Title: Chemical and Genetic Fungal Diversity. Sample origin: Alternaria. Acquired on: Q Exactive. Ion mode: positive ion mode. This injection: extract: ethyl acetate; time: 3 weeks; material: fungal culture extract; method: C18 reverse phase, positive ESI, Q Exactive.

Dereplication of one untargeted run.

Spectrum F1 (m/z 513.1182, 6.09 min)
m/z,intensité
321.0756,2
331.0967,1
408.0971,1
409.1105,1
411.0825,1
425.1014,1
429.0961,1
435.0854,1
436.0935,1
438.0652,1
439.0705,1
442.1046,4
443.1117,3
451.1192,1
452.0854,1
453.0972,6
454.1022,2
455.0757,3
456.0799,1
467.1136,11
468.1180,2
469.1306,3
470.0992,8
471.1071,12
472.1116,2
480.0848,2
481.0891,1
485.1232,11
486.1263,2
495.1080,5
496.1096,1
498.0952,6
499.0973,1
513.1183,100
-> Ion formula C29H21O9+; adduct and structure open. Confidence 0.93.

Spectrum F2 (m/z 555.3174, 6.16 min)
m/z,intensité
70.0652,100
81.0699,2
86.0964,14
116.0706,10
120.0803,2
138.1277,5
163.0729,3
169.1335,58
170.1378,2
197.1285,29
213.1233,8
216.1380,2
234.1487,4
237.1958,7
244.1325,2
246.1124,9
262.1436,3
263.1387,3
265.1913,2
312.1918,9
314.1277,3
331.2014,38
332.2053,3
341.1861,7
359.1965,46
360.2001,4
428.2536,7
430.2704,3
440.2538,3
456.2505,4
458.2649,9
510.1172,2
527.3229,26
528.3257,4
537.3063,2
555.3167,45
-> Ion C30H43N4O6+, likely [M+H]+ of C30H42N4O6; structure open. Class: Peptidomimetics. Confidence 1.00.

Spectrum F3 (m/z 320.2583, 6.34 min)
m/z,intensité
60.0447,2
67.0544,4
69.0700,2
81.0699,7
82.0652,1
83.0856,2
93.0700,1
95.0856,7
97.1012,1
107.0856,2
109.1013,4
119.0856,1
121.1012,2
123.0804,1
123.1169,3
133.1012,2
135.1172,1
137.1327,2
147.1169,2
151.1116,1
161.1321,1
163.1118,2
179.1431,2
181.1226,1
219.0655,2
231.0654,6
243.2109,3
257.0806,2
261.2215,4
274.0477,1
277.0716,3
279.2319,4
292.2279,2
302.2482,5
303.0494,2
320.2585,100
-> Ion formula C20H34NO2+; adduct and structure open. Confidence 0.98.

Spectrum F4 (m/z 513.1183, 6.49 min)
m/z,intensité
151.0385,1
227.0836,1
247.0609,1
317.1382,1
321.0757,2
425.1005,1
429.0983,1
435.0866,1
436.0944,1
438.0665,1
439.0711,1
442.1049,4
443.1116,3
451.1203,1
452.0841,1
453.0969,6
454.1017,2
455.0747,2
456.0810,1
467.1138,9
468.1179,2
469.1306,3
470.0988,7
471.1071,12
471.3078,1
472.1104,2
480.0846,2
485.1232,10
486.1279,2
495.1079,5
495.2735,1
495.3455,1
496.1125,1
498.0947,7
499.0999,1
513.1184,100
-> Ion formula C29H21O9+; adduct and structure open. Confidence 0.93.

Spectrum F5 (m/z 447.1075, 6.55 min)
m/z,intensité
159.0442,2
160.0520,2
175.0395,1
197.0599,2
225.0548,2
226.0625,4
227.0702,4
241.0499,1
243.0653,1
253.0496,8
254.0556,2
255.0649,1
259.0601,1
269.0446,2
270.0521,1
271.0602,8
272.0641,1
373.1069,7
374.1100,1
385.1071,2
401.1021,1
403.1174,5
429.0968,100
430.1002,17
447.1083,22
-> Ion formula C25H19O8+; adduct and structure open. Confidence 0.99.

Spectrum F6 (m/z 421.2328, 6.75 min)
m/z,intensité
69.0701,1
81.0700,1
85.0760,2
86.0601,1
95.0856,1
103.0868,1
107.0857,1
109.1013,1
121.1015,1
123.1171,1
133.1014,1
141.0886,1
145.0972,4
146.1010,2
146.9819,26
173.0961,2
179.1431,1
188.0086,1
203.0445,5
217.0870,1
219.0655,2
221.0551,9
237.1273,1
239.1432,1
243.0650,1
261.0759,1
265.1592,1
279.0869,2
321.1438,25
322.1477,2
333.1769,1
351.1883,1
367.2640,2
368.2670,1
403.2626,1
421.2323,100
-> Ion C18H39NaO7P+, likely [M+Na]+ of C18H39O7P; structure open. Class: Organic phosphoric acids and derivatives. Confidence 0.95.
Structure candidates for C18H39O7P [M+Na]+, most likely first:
  Tri(butoxyethyl)phosphate, CCCCOCCOP(=O)(OCCOCCCC)OCCOCCCC: 0.16
  not listed: 0.84

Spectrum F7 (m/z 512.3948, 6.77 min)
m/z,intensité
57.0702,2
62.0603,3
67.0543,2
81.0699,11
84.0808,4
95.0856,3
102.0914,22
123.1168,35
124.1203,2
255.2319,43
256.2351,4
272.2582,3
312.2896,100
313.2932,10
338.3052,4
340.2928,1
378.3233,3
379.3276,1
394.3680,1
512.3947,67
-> Best ion formula, uncertain: C29H54NO6+. Confidence 0.77.

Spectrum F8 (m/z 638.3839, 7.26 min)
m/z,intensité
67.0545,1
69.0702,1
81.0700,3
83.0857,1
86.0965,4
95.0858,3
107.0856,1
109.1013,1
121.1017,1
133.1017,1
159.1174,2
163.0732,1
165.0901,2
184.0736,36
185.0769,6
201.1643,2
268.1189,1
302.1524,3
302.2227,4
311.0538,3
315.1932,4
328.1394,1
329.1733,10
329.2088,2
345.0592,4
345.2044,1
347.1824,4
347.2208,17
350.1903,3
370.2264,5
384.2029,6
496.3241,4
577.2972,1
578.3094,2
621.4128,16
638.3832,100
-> Level 3: PC 26:6 | C34H56NO8P | [M+H]+.

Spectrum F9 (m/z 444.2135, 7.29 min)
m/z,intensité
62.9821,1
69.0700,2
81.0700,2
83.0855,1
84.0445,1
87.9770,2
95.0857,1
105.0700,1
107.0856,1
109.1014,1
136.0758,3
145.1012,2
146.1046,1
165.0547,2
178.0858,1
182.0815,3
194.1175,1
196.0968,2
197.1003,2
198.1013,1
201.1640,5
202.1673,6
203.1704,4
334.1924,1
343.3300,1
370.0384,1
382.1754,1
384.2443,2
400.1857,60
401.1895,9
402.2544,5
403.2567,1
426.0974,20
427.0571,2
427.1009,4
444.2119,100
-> No annotation.

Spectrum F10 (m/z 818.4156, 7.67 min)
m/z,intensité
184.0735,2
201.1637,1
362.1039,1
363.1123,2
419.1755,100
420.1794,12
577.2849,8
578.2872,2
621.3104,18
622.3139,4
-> No confident match or formula.

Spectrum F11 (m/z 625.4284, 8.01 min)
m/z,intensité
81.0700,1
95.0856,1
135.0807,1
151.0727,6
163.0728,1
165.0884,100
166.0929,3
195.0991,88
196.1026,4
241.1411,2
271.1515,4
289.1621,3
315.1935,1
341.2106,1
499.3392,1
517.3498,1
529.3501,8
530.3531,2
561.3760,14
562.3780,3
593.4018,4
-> Best ion formula, uncertain: C31H57N6O7+. This ion alone may not settle the call. Confidence 0.79.

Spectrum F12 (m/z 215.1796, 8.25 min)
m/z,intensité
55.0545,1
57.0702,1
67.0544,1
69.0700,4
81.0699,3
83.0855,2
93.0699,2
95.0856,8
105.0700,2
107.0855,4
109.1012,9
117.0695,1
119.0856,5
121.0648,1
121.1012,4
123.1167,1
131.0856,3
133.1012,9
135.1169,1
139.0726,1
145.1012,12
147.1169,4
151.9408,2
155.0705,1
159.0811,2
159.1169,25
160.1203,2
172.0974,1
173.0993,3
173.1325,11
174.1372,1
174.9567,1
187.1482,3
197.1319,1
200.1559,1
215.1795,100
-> Ion formula C16H23+; adduct and structure open. Confidence 1.00.

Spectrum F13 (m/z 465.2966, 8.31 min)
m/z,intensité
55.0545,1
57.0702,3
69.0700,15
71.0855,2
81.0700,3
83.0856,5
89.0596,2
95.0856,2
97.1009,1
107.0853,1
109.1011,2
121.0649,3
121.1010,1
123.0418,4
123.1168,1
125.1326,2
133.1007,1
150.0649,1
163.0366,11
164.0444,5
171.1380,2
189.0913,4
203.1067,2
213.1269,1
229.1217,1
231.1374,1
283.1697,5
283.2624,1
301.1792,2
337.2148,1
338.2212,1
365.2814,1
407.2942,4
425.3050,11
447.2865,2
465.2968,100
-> Ion C28H42NaO4+, likely [M+Na]+ of C28H42O4; structure open. Confidence 0.92.

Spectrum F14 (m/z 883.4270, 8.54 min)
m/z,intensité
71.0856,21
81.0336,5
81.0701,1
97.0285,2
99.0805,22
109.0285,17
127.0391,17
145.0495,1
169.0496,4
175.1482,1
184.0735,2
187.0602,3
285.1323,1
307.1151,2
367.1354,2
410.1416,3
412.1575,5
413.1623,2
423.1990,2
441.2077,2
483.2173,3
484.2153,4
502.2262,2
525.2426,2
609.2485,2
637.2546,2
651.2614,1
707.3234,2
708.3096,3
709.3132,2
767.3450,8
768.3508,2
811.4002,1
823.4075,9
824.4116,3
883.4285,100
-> Ion C42H68NaO18+, likely [M+Na]+ of C42H68O18; structure open. Confidence 0.93.

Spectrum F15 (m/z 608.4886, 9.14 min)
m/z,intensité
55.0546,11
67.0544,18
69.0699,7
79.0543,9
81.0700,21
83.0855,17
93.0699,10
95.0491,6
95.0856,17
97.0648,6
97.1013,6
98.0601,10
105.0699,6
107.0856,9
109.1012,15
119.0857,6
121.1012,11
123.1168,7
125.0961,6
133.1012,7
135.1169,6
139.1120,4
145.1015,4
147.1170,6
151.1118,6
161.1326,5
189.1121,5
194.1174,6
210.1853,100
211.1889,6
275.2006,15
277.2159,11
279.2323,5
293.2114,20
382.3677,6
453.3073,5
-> Best ion formula, uncertain: C36H66NO6+. This ion alone may not settle the call. Confidence 0.59.
